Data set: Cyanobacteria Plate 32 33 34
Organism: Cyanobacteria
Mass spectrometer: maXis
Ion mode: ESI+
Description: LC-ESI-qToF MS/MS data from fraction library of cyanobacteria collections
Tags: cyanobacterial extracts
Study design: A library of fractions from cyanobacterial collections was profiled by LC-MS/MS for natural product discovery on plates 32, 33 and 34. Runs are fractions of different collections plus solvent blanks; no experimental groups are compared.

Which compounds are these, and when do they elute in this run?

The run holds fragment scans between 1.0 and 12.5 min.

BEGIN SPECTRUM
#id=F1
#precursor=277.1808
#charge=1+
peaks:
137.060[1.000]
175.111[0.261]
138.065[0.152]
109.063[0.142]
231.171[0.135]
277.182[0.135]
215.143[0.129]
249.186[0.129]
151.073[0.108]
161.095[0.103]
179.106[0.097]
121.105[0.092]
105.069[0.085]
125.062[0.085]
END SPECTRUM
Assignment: Composition C17H25O3+; not identified further. RT = 5.0 min.
Fragment ions: 105.069: C8H9+ | 137.060: C8H9O2+ | 161.095: C11H13O+ | 175.111: C12H15O+ | 179.106: C11H15O2+ loss of C6H10O | 215.143: C15H19O+ loss of C2H6O2 | 249.186: C16H25O2+ loss of CO | 277.182: precursor

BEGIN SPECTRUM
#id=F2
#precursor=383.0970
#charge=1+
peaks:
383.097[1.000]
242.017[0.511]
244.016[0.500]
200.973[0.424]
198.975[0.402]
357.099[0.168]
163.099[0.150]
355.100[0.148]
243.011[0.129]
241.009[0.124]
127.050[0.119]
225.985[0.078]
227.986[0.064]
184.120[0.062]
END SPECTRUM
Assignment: C17H24BrN2O3+; most likely C17H23BrN2O3 as [M+H]+. No structure assigned. Likely class: Carboxylic acids and derivatives. RT = 3.0 min.
Fragment ions: 127.050: C5H7N2O2+ | 163.099: C10H13NO+• | 198.975: C8H8BrO+ | 225.985: C9H9BrNO+ | 241.009: C10H12BrNO+• | 242.017: C10H13BrNO+ | 355.100: C16H24BrN2O2+ loss of CO | 383.097: precursor

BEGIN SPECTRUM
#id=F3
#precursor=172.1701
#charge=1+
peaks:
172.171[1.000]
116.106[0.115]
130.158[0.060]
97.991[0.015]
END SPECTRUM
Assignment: C10H22NO+; most likely C10H21NO as [M+H]+. No structure assigned. RT = 3.3 min.
Ranked candidates for C10H21NO [M+H]+: N,N-Dibutylacetamide, CCCCN(CCCC)C(C)=O, p=0.43 | N,N-bis(2-methylpropyl)acetamide, CC(=O)N(CC(C)C)CC(C)C, p=0.04 | none of these, p=0.53
Fragment ions: 116.106: C6H14NO+ loss of C4H8 | 130.158: C8H20N+ loss of C2H2O | 172.171: precursor

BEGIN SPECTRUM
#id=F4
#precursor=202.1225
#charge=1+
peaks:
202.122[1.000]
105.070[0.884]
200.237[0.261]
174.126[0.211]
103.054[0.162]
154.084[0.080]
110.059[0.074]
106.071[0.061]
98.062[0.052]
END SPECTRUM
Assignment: Composition C13H16NO+; not identified further. RT = 3.1 min.
Fragment ions: 103.054: C8H7+ loss of C5H9NO | 105.070: C8H9+ loss of C5H7NO | 110.059: C6H8NO+ loss of C7H8 | 202.122: precursor

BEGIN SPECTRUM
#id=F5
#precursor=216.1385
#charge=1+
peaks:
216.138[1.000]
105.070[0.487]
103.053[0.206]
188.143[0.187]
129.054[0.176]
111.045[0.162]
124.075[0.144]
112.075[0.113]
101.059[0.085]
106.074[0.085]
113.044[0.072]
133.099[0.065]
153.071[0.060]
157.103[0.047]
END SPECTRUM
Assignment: Composition C14H18NO+; not identified further. Another ion of the same compound would help confirm this. RT = 3.2 min.
Fragment ions: 105.070: C8H9+ | 112.075: C6H10NO+ | 124.075: C7H10NO+ loss of C7H8 | 188.143: C13H18N+ loss of CO | 216.138: precursor

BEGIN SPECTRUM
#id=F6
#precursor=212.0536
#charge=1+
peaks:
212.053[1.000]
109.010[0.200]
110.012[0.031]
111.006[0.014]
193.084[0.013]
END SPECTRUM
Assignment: Composition C13H10NS+; not identified further. Likely class: Benzothiazoles. RT = 4.9 min.
Fragment ions: 109.010: C6H5S+ | 212.053: precursor

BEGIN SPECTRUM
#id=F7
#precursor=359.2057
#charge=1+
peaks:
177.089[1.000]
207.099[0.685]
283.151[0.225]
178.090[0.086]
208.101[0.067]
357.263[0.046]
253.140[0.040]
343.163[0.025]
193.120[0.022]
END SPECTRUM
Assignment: Composition C14H27N6O5+; not identified further. Likely class: Organonitrogen compounds. RT = 3.0 min.
Ranked candidates for C14H28N6O6 [M+H-H2O]+: COCN(CO)c1nc(N(COC)COC)nc(N(COC)COC)n1, p=0.30 | none of these, p=0.70
Fragment ions: 177.089: C7H9N6+ | 207.099: C10H13N3O2+• | 283.151: C11H19N6O3+ loss of C3H8O2

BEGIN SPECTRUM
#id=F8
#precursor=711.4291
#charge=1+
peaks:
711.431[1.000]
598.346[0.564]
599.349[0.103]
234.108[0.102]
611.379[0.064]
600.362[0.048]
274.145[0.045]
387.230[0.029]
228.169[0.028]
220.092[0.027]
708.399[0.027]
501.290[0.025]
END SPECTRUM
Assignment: C37H60N4NaO8+; most likely C37H60N4O8 as [M+Na]+. No structure assigned. Likely class: Peptidomimetics. RT = 5.8 min.
Ranked candidates for C37H60N4O8 [M+Na]+: Veraguamide C, C#CCCCC1OC(=O)C(C(C)C)N(C)C(=O)C2CCCN2C(=O)C(C(C)CC)OC(=O)C(C(C)C)N(C)C(=O)C(C(C)C)NC(=O)C1C, p=0.38 | none of these, p=0.62
Fragment ions: 228.169: C9H23N3NaO2+ | 274.145: C16H20NO3+ | 711.431: precursor

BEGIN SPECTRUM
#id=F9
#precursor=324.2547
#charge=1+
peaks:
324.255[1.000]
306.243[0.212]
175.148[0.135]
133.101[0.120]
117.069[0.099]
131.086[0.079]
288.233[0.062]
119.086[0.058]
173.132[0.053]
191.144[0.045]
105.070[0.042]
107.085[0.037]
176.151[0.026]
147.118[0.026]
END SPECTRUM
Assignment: C19H34NO3+; most likely C19H33NO3 as [M+H]+. No structure assigned. RT = 3.2 min.
Fragment ions: 105.070: C8H9+ | 107.085: C8H11+ | 117.069: C9H9+ | 119.086: C9H11+ | 131.086: C10H11+ | 133.101: C10H13+ | 173.132: C13H17+ | 175.148: C13H19+ | 191.144: C13H19O+ | 288.233: C19H30NO+ loss of 2 H2O | 306.243: C19H32NO2+ loss of H2O | 324.255: precursor
